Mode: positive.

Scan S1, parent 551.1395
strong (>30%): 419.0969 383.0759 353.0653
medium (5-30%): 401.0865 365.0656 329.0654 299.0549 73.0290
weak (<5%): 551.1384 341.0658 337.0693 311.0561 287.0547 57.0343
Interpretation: Likely formula C25H26O14 ([M+H]+, ion C25H27O14+). Likely class: Flavonoids. Estimated probability 0.99. Eluted at 4.4 min.
Peaks:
  73.0290 C3H5O2+
  299.0549 C16H11O6+
  329.0654 C17H13O7+
  353.0653 C19H13O7+ (C6H14O7 lost)
  383.0759 C20H15O8+ (C5H12O6 lost)
  401.0865 C20H17O9+ (C5H10O5 lost)
  419.0969 C20H19O10+ (C5H8O4 lost)
  551.1384 C25H27O14+ (precursor)

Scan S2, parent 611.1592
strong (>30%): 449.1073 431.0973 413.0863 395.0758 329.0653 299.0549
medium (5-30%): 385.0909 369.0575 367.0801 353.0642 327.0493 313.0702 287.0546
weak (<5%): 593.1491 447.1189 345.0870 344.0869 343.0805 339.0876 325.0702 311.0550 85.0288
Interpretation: The ion is C27H31O16+. Likely class: Flavonoids. Estimated probability 1.00. Eluted at 4.3 min.
Peaks:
  287.0546 C15H11O6+
  299.0549 C16H11O6+
  313.0702 C17H13O6+
  327.0493 C17H11O7+
  329.0653 C17H13O7+
  339.0876 C19H15O6+
  353.0642 C19H13O7+
  367.0801 C20H15O7+
  385.0909 C20H17O8+
  413.0863 C21H17O9+ (C6H14O7 lost)
  431.0973 C21H19O10+ (C6H12O6 lost)
  449.1073 C21H21O11+ (C6H10O5 lost)
  593.1491 C27H29O15+ (H2O lost)

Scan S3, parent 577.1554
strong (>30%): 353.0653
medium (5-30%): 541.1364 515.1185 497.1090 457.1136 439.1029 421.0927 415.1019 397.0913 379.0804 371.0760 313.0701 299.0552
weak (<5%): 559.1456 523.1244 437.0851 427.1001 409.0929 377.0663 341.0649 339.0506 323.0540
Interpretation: The ion is C27H29O14+. Estimated probability 1.00. Eluted at 4.3 min.
Peaks:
  299.0552 C16H11O6+
  313.0701 C17H13O6+
  323.0540 C18H11O6+
  339.0506 C18H11O7+
  353.0653 C19H13O7+
  371.0760 C19H15O8+
  379.0804 C21H15O7+ (C6H14O7 lost)
  397.0913 C21H17O8+ (C6H12O6 lost)
  415.1019 C21H19O9+ (C6H10O5 lost)
  439.1029 C23H19O9+ (C4H10O5 lost)
  457.1136 C23H21O10+ (C4H8O4 lost)
  497.1090 C25H21O11+ (C2H8O3 lost)
  515.1185 C25H23O12+ (C2H6O2 lost)
  541.1364 C27H25O12+ (2 H2O lost)
  559.1456 C27H27O13+ (H2O lost)

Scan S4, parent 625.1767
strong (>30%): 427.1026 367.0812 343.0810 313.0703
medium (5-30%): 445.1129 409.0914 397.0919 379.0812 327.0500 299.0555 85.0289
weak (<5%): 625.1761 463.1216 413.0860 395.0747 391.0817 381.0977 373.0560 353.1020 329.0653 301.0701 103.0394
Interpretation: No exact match. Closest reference: Anomaloflavone, COc1ccc(-c2cc(=O)c3c(O)c(C4OC(CO)C(O)C(OC5OC(CO)C(O)C(O)C5O)C4O)c(O)cc3o2)cc1 ([M+H]+ 609.1814), shifted by +15.9949 (+O). That gives C28H32O16 ([M+H]+). Most simply an extra oxygen (hydroxylated or oxidized form), position undetermined. The formula is firmer than the structure. Eluted at 4.4 min.
Peaks:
  103.0394 C4H7O3+
  301.0701 C16H13O6+
  313.0703 C17H13O6+
  343.0810 C18H15O7+
  353.1020 C20H17O6+
  367.0812 C20H15O7+
  381.0977 C21H17O7+
  397.0919 C21H17O8+
  427.1026 C22H19O9+ (C6H14O7 lost)
  445.1129 C22H21O10+ (C6H12O6 lost)
  463.1216 C22H23O11+ (C6H10O5 lost)
  625.1761 C28H33O16+ (precursor)

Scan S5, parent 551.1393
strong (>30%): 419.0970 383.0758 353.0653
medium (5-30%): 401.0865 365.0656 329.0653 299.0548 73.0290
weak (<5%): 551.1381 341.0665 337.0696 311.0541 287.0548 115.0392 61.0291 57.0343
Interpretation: Likely formula C25H26O14 ([M+H]+, ion C25H27O14+). Likely class: Flavonoids. Estimated probability 0.99. Eluted at 4.4 min.
Peaks:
  73.0290 C3H5O2+
  299.0548 C16H11O6+
  329.0653 C17H13O7+
  353.0653 C19H13O7+ (C6H14O7 lost)
  383.0758 C20H15O8+ (C5H12O6 lost)
  401.0865 C20H17O9+ (C5H10O5 lost)
  419.0970 C20H19O10+ (C5H8O4 lost)
  551.1381 C25H27O14+ (precursor)

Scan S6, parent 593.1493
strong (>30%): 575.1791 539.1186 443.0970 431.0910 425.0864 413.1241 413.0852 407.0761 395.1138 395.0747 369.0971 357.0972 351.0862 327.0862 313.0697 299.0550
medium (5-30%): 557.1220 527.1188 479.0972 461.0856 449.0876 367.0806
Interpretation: The ion is C27H29O15+. Estimated probability 1.00. Eluted at 4.4 min.
Peaks:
  299.0550 C16H11O6+
  313.0697 C17H13O6+
  327.0862 C18H15O6+
  351.0862 C20H15O6+
  357.0972 C19H17O7+
  367.0806 C20H15O7+
  369.0971 C20H17O7+
  395.0747 C21H15O8+ (C6H14O7 lost)
  395.1138 C22H19O7+ (C5H10O8 lost)
  413.0852 C21H17O9+ (C6H12O6 lost)
  413.1241 C22H21O8+ (C5H8O7 lost)
  425.0864 C22H17O9+ (C5H12O6 lost)
  443.0970 C22H19O10+ (C5H10O5 lost)
  449.0876 C24H17O9+ (C3H12O6 lost)
  461.0856 C25H17O9+ (C2H12O6 lost)
  479.0972 C25H19O10+ (C2H10O5 lost)
  527.1188 C26H23O12+ (CH6O3 lost)
  539.1186 C27H23O12+ (3 H2O lost)

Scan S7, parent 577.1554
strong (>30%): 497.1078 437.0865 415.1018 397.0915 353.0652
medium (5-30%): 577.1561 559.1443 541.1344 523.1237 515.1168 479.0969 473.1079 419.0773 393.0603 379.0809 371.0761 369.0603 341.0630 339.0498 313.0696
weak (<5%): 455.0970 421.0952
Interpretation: The ion is C27H29O14+. Likely class: Flavonoids. Estimated probability 1.00. Eluted at 4.3 min.
Peaks:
  313.0696 C17H13O6+
  339.0498 C18H11O7+
  353.0652 C19H13O7+
  369.0603 C19H13O8+
  371.0761 C19H15O8+
  379.0809 C21H15O7+ (C6H14O7 lost)
  397.0915 C21H17O8+ (C6H12O6 lost)
  415.1018 C21H19O9+ (C6H10O5 lost)
  455.0970 C23H19O10+ (C4H10O4 lost)
  473.1079 C23H21O11+ (C4H8O3 lost)
  479.0969 C25H19O10+ (C2H10O4 lost)
  497.1078 C25H21O11+ (C2H8O3 lost)
  515.1168 C25H23O12+ (C2H6O2 lost)
  523.1237 C27H23O11+ (3 H2O lost)
  541.1344 C27H25O12+ (2 H2O lost)
  559.1443 C27H27O13+ (H2O lost)
  577.1561 C27H29O14+ (precursor)

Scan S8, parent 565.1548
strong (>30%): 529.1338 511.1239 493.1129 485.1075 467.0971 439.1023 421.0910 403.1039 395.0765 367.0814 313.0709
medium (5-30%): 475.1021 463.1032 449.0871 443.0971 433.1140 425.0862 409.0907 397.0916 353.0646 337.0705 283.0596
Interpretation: Likely formula C26H28O14 ([M+H]+, ion C26H29O14+). Estimated probability 0.95. Eluted at 4.3 min.
Structure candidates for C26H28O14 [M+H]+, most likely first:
  0.17 CC1OC(c2c(O)c(C3OCC(O)C(O)C3O)c3oc(-c4ccc(O)c(O)c4)cc(=O)c3c2O)C(O)C(O)C1O
  0.10 CC1OC(c2c(O)c(C3OCC(O)C(O)C3O)c(O)c3c(=O)cc(-c4ccc(O)c(O)c4)oc23)C(O)C(O)C1O
  0.73 something else
Peaks:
  283.0596 C16H11O5+
  313.0709 C17H13O6+
  337.0705 C19H13O6+
  353.0646 C19H13O7+
  367.0814 C20H15O7+ (C6H14O7 lost)
  397.0916 C21H17O8+ (C5H12O6 lost)
  403.1039 C20H19O9+ (C6H10O5 lost)
  421.0910 C23H17O8+ (C3H12O6 lost)
  433.1140 C21H21O10+ (C5H8O4 lost)
  439.1023 C23H19O9+ (C3H10O5 lost)
  443.0971 C22H19O10+ (C4H10O4 lost)
  449.0871 C24H17O9+ (C2H12O5 lost)
  463.1032 C25H19O9+ (CH10O5 lost)
  467.0971 C24H19O10+ (C2H10O4 lost)
  475.1021 C26H19O9+ (H10O5 lost)
  485.1075 C24H21O11+ (C2H8O3 lost)
  493.1129 C26H21O10+ (H8O4 lost)
  511.1239 C26H23O11+ (3 H2O lost)
  529.1338 C26H25O12+ (2 H2O lost)

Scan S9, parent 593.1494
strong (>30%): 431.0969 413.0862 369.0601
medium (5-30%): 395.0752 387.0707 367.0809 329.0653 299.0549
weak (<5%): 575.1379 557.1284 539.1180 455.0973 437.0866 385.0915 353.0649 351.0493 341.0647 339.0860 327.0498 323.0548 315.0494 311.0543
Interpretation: Likely formula C27H28O15 ([M+H]+, ion C27H29O15+). Likely class: Flavonoids. Estimated probability 0.75. Eluted at 4.3 min.
Peaks:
  299.0549 C16H11O6+
  327.0498 C17H11O7+
  329.0653 C17H13O7+
  367.0809 C20H15O7+
  369.0601 C19H13O8+
  387.0707 C19H15O9+
  395.0752 C21H15O8+ (C6H14O7 lost)
  413.0862 C21H17O9+ (C6H12O6 lost)
  431.0969 C21H19O10+ (C6H10O5 lost)
  455.0973 C23H19O10+ (C4H10O5 lost)
  557.1284 C27H25O13+ (2 H2O lost)

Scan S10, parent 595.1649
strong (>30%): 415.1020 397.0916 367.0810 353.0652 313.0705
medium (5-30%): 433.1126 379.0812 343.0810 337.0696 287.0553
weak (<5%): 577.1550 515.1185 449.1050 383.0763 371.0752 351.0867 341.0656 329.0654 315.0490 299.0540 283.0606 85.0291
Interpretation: C27H30O15, [M+H]+: Saponarin or an isomer (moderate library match). OC1C(O)C(CO)OC(c2c(OC3OC(CO)C(O)C(O)C3O)cc3oc(-c4ccc(O)cc4)cc(=O)c3c2O)C1O The spectrum does not separate it from Vitexin 2''-O-beta-D-glucoside (O=c1cc(-c2ccc(O)cc2)oc2c(C3OC(CO)C(O)C(O)C3OC3OC(CO)C(O)C(O)C3O)c(O)cc(O)c12). Belongs to Flavonoids. Eluted at 4.3 min.
Peaks:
  85.0291 C4H5O2+
  283.0606 C16H11O5+
  313.0705 C17H13O6+
  337.0696 C19H13O6+
  367.0810 C20H15O7+
  397.0916 C21H17O8+ (C6H14O7 lost)
  415.1020 C21H19O9+ (C6H12O6 lost)
  433.1126 C21H21O10+ (C6H10O5 lost)
  577.1550 C27H29O14+ (H2O lost)

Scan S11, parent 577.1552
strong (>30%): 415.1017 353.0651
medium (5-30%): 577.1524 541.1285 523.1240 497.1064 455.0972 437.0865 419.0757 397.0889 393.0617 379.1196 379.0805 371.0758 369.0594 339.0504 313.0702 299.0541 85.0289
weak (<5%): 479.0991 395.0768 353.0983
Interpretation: The ion is C27H29O14+. Likely class: Flavonoids. Estimated probability 1.00. Eluted at 4.4 min.
Peaks:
  85.0289 C4H5O2+
  299.0541 C16H11O6+
  313.0702 C17H13O6+
  339.0504 C18H11O7+
  353.0651 C19H13O7+
  369.0594 C19H13O8+
  371.0758 C19H15O8+
  379.0805 C21H15O7+ (C6H14O7 lost)
  379.1196 C22H19O6+ (C5H10O8 lost)
  395.0768 C21H15O8+ (C6H14O6 lost)
  415.1017 C21H19O9+ (C6H10O5 lost)
  455.0972 C23H19O10+ (C4H10O4 lost)
  479.0991 C25H19O10+ (C2H10O4 lost)
  497.1064 C25H21O11+ (C2H8O3 lost)
  523.1240 C27H23O11+ (3 H2O lost)
  577.1524 C27H29O14+ (precursor)

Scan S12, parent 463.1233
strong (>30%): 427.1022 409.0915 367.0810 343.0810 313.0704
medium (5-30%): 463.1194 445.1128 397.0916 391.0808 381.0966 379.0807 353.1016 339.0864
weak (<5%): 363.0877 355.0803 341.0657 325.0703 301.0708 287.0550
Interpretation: The ion is C22H23O11+. Likely class: Flavonoids. Estimated probability 1.00. Eluted at 4.3 min.
Peaks:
  301.0708 C16H13O6+ (C6H10O5 lost)
  313.0704 C17H13O6+ (C5H10O5 lost)
  339.0864 C19H15O6+ (C3H8O5 lost)
  343.0810 C18H15O7+ (C4H8O4 lost)
  353.1016 C20H17O6+ (C2H6O5 lost)
  367.0810 C20H15O7+ (C2H8O4 lost)
  379.0807 C21H15O7+ (CH8O4 lost)
  381.0966 C21H17O7+ (CH6O4 lost)
  391.0808 C22H15O7+ (H8O4 lost)
  397.0916 C21H17O8+ (CH6O3 lost)
  409.0915 C22H17O8+ (3 H2O lost)
  427.1022 C22H19O9+ (2 H2O lost)
  445.1128 C22H21O10+ (H2O lost)
  463.1194 C22H23O11+ (precursor)

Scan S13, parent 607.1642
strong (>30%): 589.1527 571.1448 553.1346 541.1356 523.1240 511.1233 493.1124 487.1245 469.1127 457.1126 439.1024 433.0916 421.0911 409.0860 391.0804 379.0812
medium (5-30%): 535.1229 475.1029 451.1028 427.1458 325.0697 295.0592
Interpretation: Likely formula C28H30O15 ([M+H]+, ion C28H31O15+). Estimated probability 0.98. Eluted at 4.3 min.
Peaks:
  295.0592 C17H11O5+
  325.0697 C18H13O6+
  379.0812 C21H15O7+
  439.1024 C23H19O9+ (C5H12O6 lost)
  457.1126 C23H21O10+ (C5H10O5 lost)
  469.1127 C24H21O10+ (C4H10O5 lost)
  475.1029 C26H19O9+ (C2H12O6 lost)
  487.1245 C24H23O11+ (C4H8O4 lost)
  493.1124 C26H21O10+ (C2H10O5 lost)
  511.1233 C26H23O11+ (C2H8O4 lost)
  523.1240 C27H23O11+ (CH8O4 lost)
  535.1229 C28H23O11+ (H8O4 lost)
  541.1356 C27H25O12+ (CH6O3 lost)
  553.1346 C28H25O12+ (3 H2O lost)
  571.1448 C28H27O13+ (2 H2O lost)
  589.1527 C28H29O14+ (H2O lost)

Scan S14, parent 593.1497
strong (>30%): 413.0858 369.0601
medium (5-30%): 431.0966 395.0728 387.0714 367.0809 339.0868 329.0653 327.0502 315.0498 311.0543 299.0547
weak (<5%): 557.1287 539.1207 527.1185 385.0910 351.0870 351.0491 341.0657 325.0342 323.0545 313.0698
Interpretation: Likely formula C27H28O15 ([M+H]+, ion C27H29O15+). Likely class: Flavonoids. Estimated probability 0.74. Eluted at 4.3 min.
Peaks:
  299.0547 C16H11O6+
  311.0543 C17H11O6+
  315.0498 C16H11O7+
  327.0502 C17H11O7+
  329.0653 C17H13O7+
  339.0868 C19H15O6+
  367.0809 C20H15O7+
  369.0601 C19H13O8+
  385.0910 C20H17O8+
  387.0714 C19H15O9+
  413.0858 C21H17O9+ (C6H12O6 lost)
  431.0966 C21H19O10+ (C6H10O5 lost)

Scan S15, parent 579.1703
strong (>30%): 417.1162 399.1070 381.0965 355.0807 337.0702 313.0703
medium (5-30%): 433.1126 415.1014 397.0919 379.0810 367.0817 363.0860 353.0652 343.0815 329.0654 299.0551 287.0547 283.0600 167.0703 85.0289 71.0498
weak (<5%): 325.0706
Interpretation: Likely formula C27H30O14 ([M+H]+, ion C27H31O14+). Likely class: Flavonoids. Estimated probability 0.95. Eluted at 4.3 min.
Peaks:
  71.0498 C4H7O+
  85.0289 C4H5O2+
  167.0703 C9H11O3+
  283.0600 C16H11O5+
  287.0547 C15H11O6+
  299.0551 C16H11O6+
  313.0703 C17H13O6+
  325.0706 C18H13O6+
  329.0654 C17H13O7+
  337.0702 C19H13O6+
  343.0815 C18H15O7+
  353.0652 C19H13O7+
  355.0807 C19H15O7+
  367.0817 C20H15O7+
  381.0965 C21H17O7+ (C6H14O7 lost)
  397.0919 C21H17O8+ (C6H14O6 lost)
  399.1070 C21H19O8+ (C6H12O6 lost)
  415.1014 C21H19O9+ (C6H12O5 lost)
  417.1162 C21H21O9+ (C6H10O5 lost)
  433.1126 C21H21O10+ (C6H10O4 lost)

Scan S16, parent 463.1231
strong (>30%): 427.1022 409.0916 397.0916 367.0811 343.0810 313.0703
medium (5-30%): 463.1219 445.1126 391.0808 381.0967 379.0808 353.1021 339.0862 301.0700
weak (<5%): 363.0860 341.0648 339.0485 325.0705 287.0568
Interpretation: The ion is C22H23O11+. Likely class: Flavonoids. Estimated probability 1.00. Eluted at 4.3 min.
Peaks:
  301.0700 C16H13O6+ (C6H10O5 lost)
  313.0703 C17H13O6+ (C5H10O5 lost)
  325.0705 C18H13O6+ (C4H10O5 lost)
  339.0862 C19H15O6+ (C3H8O5 lost)
  343.0810 C18H15O7+ (C4H8O4 lost)
  353.1021 C20H17O6+ (C2H6O5 lost)
  367.0811 C20H15O7+ (C2H8O4 lost)
  379.0808 C21H15O7+ (CH8O4 lost)
  381.0967 C21H17O7+ (CH6O4 lost)
  391.0808 C22H15O7+ (H8O4 lost)
  397.0916 C21H17O8+ (CH6O3 lost)
  409.0916 C22H17O8+ (3 H2O lost)
  427.1022 C22H19O9+ (2 H2O lost)
  445.1126 C22H21O10+ (H2O lost)
  463.1219 C22H23O11+ (precursor)

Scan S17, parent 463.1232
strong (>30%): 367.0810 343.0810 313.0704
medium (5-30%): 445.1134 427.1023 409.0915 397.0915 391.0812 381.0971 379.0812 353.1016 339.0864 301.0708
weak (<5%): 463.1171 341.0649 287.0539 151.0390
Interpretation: The ion is C22H23O11+. Likely class: Flavonoids. Estimated probability 1.00. Eluted at 4.3 min.
Peaks:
  301.0708 C16H13O6+ (C6H10O5 lost)
  313.0704 C17H13O6+ (C5H10O5 lost)
  339.0864 C19H15O6+ (C3H8O5 lost)
  343.0810 C18H15O7+ (C4H8O4 lost)
  353.1016 C20H17O6+ (C2H6O5 lost)
  367.0810 C20H15O7+ (C2H8O4 lost)
  379.0812 C21H15O7+ (CH8O4 lost)
  381.0971 C21H17O7+ (CH6O4 lost)
  391.0812 C22H15O7+ (H8O4 lost)
  397.0915 C21H17O8+ (CH6O3 lost)
  409.0915 C22H17O8+ (3 H2O lost)
  427.1023 C22H19O9+ (2 H2O lost)
  445.1134 C22H21O10+ (H2O lost)

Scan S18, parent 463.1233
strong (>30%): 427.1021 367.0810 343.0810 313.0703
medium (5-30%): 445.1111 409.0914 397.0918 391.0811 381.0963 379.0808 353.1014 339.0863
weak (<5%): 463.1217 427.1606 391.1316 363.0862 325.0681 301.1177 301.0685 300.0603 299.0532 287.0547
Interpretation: The ion is C22H23O11+. Likely class: Flavonoids. Estimated probability 1.00. Eluted at 4.3 min.
Peaks:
  313.0703 C17H13O6+ (C5H10O5 lost)
  339.0863 C19H15O6+ (C3H8O5 lost)
  343.0810 C18H15O7+ (C4H8O4 lost)
  353.1014 C20H17O6+ (C2H6O5 lost)
  367.0810 C20H15O7+ (C2H8O4 lost)
  379.0808 C21H15O7+ (CH8O4 lost)
  381.0963 C21H17O7+ (CH6O4 lost)
  391.0811 C22H15O7+ (H8O4 lost)
  397.0918 C21H17O8+ (CH6O3 lost)
  409.0914 C22H17O8+ (3 H2O lost)
  427.1021 C22H19O9+ (2 H2O lost)
  445.1111 C22H21O10+ (H2O lost)
  463.1217 C22H23O11+ (precursor)

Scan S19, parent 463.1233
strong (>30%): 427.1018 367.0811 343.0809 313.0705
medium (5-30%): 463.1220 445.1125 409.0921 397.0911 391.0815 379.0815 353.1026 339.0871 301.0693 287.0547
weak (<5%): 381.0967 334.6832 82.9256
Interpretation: The ion is C22H23O11+. Likely class: Flavonoids. Estimated probability 1.00. Eluted at 4.4 min.
Peaks:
  287.0547 C15H11O6+ (C7H12O5 lost)
  313.0705 C17H13O6+ (C5H10O5 lost)
  339.0871 C19H15O6+ (C3H8O5 lost)
  343.0809 C18H15O7+ (C4H8O4 lost)
  353.1026 C20H17O6+ (C2H6O5 lost)
  367.0811 C20H15O7+ (C2H8O4 lost)
  379.0815 C21H15O7+ (CH8O4 lost)
  381.0967 C21H17O7+ (CH6O4 lost)
  391.0815 C22H15O7+ (H8O4 lost)
  397.0911 C21H17O8+ (CH6O3 lost)
  409.0921 C22H17O8+ (3 H2O lost)
  427.1018 C22H19O9+ (2 H2O lost)
  445.1125 C22H21O10+ (H2O lost)
  463.1220 C22H23O11+ (precursor)

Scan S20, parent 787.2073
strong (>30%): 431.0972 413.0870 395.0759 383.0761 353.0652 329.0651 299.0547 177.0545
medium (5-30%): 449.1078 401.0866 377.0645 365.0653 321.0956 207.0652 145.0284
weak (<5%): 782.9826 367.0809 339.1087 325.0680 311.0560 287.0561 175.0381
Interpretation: COc1cc(C=CC(=O)OCC2OC(OC3C(c4c(O)cc5oc(-c6ccc(O)c(O)c6)cc(=O)c5c4O)OC(CO)C(O)C3O)C(O)C(O)C2O)ccc1O or a close isomer (C37H38O19, [M+H]+). Estimated probability 0.97. Eluted at 4.3 min.
Structure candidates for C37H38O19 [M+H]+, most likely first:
  0.19 COc1cc(C=CC(=O)OCC2OC(OC3C(c4c(O)cc5oc(-c6ccc(O)c(O)c6)cc(=O)c5c4O)OC(CO)C(O)C3O)C(O)C(O)C2O)ccc1O
  0.08 7-O-(6-feruoylglucosyl)isoorientin, COc1cc(C=CC(=O)OCC2OC(Oc3cc4oc(-c5ccc(O)c(O)c5)cc(=O)c4c(O)c3C3OC(CO)C(O)C(O)C3O)C(O)C(O)C2O)ccc1O
  0.73 something else
Peaks:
  145.0284 C9H5O2+
  177.0545 C10H9O3+
  207.0652 C11H11O4+
  299.0547 C16H11O6+
  311.0560 C17H11O6+
  321.0956 C16H17O7+
  329.0651 C17H13O7+
  353.0652 C19H13O7+
  365.0653 C20H13O7+
  377.0645 C21H13O7+
  383.0761 C20H15O8+
  395.0759 C21H15O8+
  401.0866 C20H17O9+
  413.0870 C21H17O9+
  431.0972 C21H19O10+
  449.1078 C21H21O11+

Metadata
Species: Saccharum officinarum
Mass spectrometer: Orbitrap Fusion
Material: leaf
Setting: botanical garden, adult live plants
Data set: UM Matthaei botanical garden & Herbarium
